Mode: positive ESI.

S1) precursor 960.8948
strong (>30%): 960.8924 [C61H118NO6+ precursor]
medium (5-30%): 575.5024 [C37H67O4+] 603.5337 [C39H71O4+] 631.5648 [C41H75O4+] 659.5964 [C43H79O4+] 661.6113 [C43H81O4+] 663.6277 [C43H83O4+] 687.6275 [C45H83O4+] 689.6429 [C45H85O4+]
weak (<5%): 577.5180 [C37H69O4+] 633.5808 635.5978 [C41H79O4+] 675.6281 [C44H83O4+] 943.8674 [C61H115O6+]
Interpretation: Level 3: TG 58:2 | C61H114O6 | [M+NH4]+. RT = 677 s

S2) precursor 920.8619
strong (>30%): 649.6112 [C42H81O4+] 920.8611 [C58H114NO6+ precursor]
medium (5-30%): 521.4558 [C33H61O4+] 535.4715 [C34H63O4+] 647.5944 661.6108 [C43H81O4+] 663.6254 675.6255 677.6432 [C44H85O4+]
weak (<5%): 549.4858 [C35H65O4+] 577.5206 621.5799 [C40H77O4+] 633.5809 635.5953 [C41H79O4+]
Interpretation: triacylglycerol; TG 55:1; C58H110O6; [M+NH4]+. RT = 670 s

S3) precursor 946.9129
strong (>30%): 647.6337 [C43H83O3+] 673.6487 [C45H85O3+] 946.9147 [C61H120NO5+ precursor]
medium (5-30%): 561.5251 [C37H69O3+] 563.5382 [C37H71O3+] 589.5540 [C39H73O3+] 593.5870 [C39H77O3+] 617.5868 [C41H77O3+] 619.6016 [C41H79O3+] 621.6183 [C41H81O3+] 645.6162 [C43H81O3+] 649.6478 [C43H85O3+] 661.6113 [C43H81O4+] 929.8879 [C61H117O5+]
Interpretation: Tentative composition C61H120NO5+. RT = 704 s

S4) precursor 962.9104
strong (>30%): 663.6282 [C43H83O4+] 962.9102 [C61H120NO6+ precursor]
medium (5-30%): 577.5195 [C37H69O4+] 689.6444 [C45H85O4+] 691.6595 [C45H87O4+]
weak (<5%): 549.4870 [C35H65O4+] 563.5023 [C36H67O4+] 605.5511 [C39H73O4+] 633.5834 [C41H77O4+] 661.6115 [C43H81O4+] 675.6289 677.6434 [C44H85O4+] 703.6603 [C46H87O4+] 717.6769 [C47H89O4+]
Interpretation: Lipid: TG 58:1 (C61H116O6, [M+NH4]+). RT = 692 s

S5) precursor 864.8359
strong (>30%): 565.5561 [C37H73O3+] 591.5699 [C39H75O3+] 864.8353 [C55H110NO5+ precursor]
medium (5-30%): 563.5397 [C37H71O3+] 577.5181 593.5850 [C39H77O3+] 806.5640 847.8080
weak (<5%): 537.5293 549.4891 579.5308 605.5497 619.6077
Interpretation: Tentative composition C55H110NO5+. RT = 672 s

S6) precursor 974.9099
strong (>30%): 974.9081 [C62H120NO6+ precursor]
medium (5-30%): 575.5019 [C37H67O4+] 675.6288 [C44H83O4+] 677.6437 [C44H85O4+] 689.6459 [C45H85O4+] 703.6574 [C46H87O4+]
weak (<5%): 547.4718 [C35H63O4+] 561.4861 [C36H65O4+] 589.5174 [C38H69O4+] 603.5364 701.6426 [C46H85O4+] 715.6594 [C47H87O4+] 717.6804 [C47H89O4+] 731.6951 [C48H91O4+]
Interpretation: Level 3: TG 59:2 | C62H116O6 | [M+NH4]+. RT = 688 s

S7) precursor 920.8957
strong (>30%): 621.6181 [C41H81O3+] 647.6320 [C43H83O3+] 920.8973 [C59H118NO5+ precursor]
medium (5-30%): 537.5239 [C35H69O3+] 563.5392 [C37H71O3+] 565.5562 [C37H73O3+] 591.5708 [C39H75O3+] 593.5856 [C39H77O3+] 619.6013 [C41H79O3+] 633.5828 635.5970 [C41H79O4+] 661.6121 835.6683 903.8724 [C59H115O5+]
Interpretation: Tentative composition C59H118NO5+. RT = 701 s

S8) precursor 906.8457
strong (>30%): 607.5659 [C39H75O4+] 906.8474 [C57H112NO6+ precursor]
medium (5-30%): 577.5193 [C37H69O4+] 605.5502 [C39H73O4+] 633.5815 [C41H77O4+] 635.5974 [C41H79O4+] 661.6135 [C43H81O4+]
weak (<5%): 521.4572 [C33H61O4+] 549.4874 [C35H65O4+] 579.5313 647.5972 [C42H79O4+] 649.6126 [C42H81O4+] 663.6269 [C43H83O4+] 889.8156
Interpretation: triacylglycerol; TG 54:1; C57H108O6; [M+NH4]+. RT = 662 s

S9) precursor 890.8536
strong (>30%): 593.5855 [C39H77O3+] 617.5845 [C41H77O3+] 890.8501 [C57H112NO5+ precursor]
medium (5-30%): 561.5231 [C37H69O3+] 565.5569 [C37H73O3+] 575.5014 589.5556 [C39H73O3+] 591.5712 [C39H75O3+] 603.5327 619.6019 [C41H79O3+] 631.5635 873.8266 [C57H109O5+]
weak (<5%): 563.5359 605.5554
Interpretation: Tentative composition C57H112NO5+. RT = 672 s

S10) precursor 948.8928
strong (>30%): 677.6429 [C44H85O4+] 948.8930 [C60H118NO6+ precursor]
medium (5-30%): 549.4858 [C35H65O4+] 563.5024 [C36H67O4+] 649.6102 663.6254 675.6276 [C44H83O4+] 689.6434 [C45H85O4+]
weak (<5%): 535.4714 [C34H63O4+] 577.5197 [C37H69O4+] 661.6099 691.6597 [C45H87O4+] 703.6592 [C46H87O4+] 705.6728
Interpretation: Level 3: TG 57:1 | C60H114O6 | [M+NH4]+. RT = 685 s

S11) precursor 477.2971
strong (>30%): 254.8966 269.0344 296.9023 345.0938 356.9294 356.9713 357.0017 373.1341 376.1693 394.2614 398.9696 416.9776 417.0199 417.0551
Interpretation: No confident match or formula. RT = 938 s

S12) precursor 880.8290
strong (>30%): 607.5665 [C39H75O4+] 880.8299 [C55H110NO6+ precursor]
medium (5-30%): 495.4363 551.5012 579.5323 635.5967 [C41H79O4+] 663.6301 [C43H83O4+]
weak (<5%): 197.0813 467.4072 523.4695 593.5493 [C38H73O4+] 621.5831 [C40H77O4+] 649.6034 793.5769
Interpretation: triacylglycerol; TG 52:0; C55H106O6; [M+NH4]+. RT = 661 s

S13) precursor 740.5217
strong (>30%): 599.5032 [C39H67O4+] 740.5208 [C41H75NO8P+ precursor]
medium (5-30%): 313.2741 [C19H37O3+] 625.5128
weak (<5%): 723.4885
Interpretation: Level 3: PE 36:4 | C41H74NO8P | [M+H]+. RT = 896 s

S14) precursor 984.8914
strong (>30%): 687.6265 [C45H83O4+] 984.8935 [C63H118NO6+ precursor]
medium (5-30%): 599.5018 [C39H67O4+] 967.8657 [C63H115O6+]
weak (<5%): 601.5205 627.5310 659.5930 661.6133 [C43H81O4+] 683.5915 685.6097 689.6429 [C45H85O4+] 711.6305 713.6395 949.8572
Interpretation: Level 3: TG 60:4 | C63H114O6 | [M+NH4]+. RT = 668 s

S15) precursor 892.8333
strong (>30%): 892.8298 [C56H110NO6+ precursor]
medium (5-30%): 593.5524 [C38H73O4+] 619.5652 [C40H75O4+] 621.5784 635.5957 [C41H79O4+] 647.5974 [C42H79O4+] 649.6100
weak (<5%): 493.4283 [C31H57O4+] 507.4446 [C32H59O4+] 521.4560 [C33H61O4+] 591.5342 [C38H71O4+] 607.5598 633.5788 857.7144
Interpretation: Level 3: TG 53:1 | C56H106O6 | [M+NH4]+. Only the total of carbons and double bonds is known. RT = 656 s

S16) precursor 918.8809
strong (>30%): 621.6171 [C41H81O3+] 645.6183 [C43H81O3+] 918.8853 [C59H116NO5+ precursor]
medium (5-30%): 561.5256 [C37H69O3+] 589.5560 [C39H73O3+] 591.5721 [C39H75O3+] 593.5890 [C39H77O3+] 603.5397 617.5866 [C41H77O3+] 619.6028 [C41H79O3+] 631.5624 647.6318 [C43H83O3+] 659.5943 901.8591 [C59H113O5+]
Interpretation: Tentative composition C59H116NO5+. RT = 688 s

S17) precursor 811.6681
strong (>30%): 184.0736 [C5H15NO4P+] 537.5237 [C35H69O3+] 538.5265
medium (5-30%): 185.0768 552.5024 565.5652 [C36H73N2O2+] 566.5554 626.5225 752.5366 794.7601
weak (<5%): 551.5087 628.6010 724.5458 751.5869
Interpretation: sphingomyelin; SM 42:3;O2; C47H91N2O6P; [M+H]+. RT = 656 s

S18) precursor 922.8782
strong (>30%): 922.8776 [C58H116NO6+ precursor]
medium (5-30%): 523.4710 [C33H63O4+] 537.4849 635.5938 649.6128 [C42H81O4+] 663.6282 [C43H83O4+] 677.6443 [C44H85O4+] 837.6832
weak (<5%): 509.4574 [C32H61O4+] 551.5032 [C35H67O4+] 621.5777 691.6555 705.6839 778.6122
Interpretation: Lipid: TG 55:0 (C58H112O6, [M+NH4]+). RT = 682 s

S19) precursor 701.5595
strong (>30%): 184.0737 [C5H15NO4P+] 701.5579 [C39H78N2O6P+ precursor]
weak (<5%): 311.1457 338.2841 569.4023 581.5430 603.5282 641.3484 683.5620
Interpretation: Fragments are those of a sphingomyelin. Mass fits SM 34:2;O2, C39H77N2O6P, as [M+H]+. RT = 727 s

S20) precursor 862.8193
strong (>30%): 565.5542 [C37H73O3+] 589.5549 [C39H73O3+] 862.8201 [C55H108NO5+ precursor]
medium (5-30%): 561.5212 563.5360 575.5031 591.5682 603.5352 845.7898
weak (<5%): 537.5250 577.5207 [C37H69O4+]
Interpretation: Tentative composition C55H108NO5+. RT = 659 s

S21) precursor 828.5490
strong (>30%): 828.5488 [C46H80NNaO8P+ precursor]
medium (5-30%): 645.4858 769.4811 [C43H71NaO8P+]
weak (<5%): 623.5001 741.4590
Interpretation: Ion C46H80NNaO8P+, likely [M+Na]+ of C46H80NO8P; structure open. Class: Glycerophospholipids. (p = 0.92). RT = 972 s

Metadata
Sample origin: Mus musculus
Study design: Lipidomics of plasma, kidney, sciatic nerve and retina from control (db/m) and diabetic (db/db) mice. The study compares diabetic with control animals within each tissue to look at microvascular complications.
Health: diabetic
Enos background: +/+
Material: kidney
Genotype: db/db
Data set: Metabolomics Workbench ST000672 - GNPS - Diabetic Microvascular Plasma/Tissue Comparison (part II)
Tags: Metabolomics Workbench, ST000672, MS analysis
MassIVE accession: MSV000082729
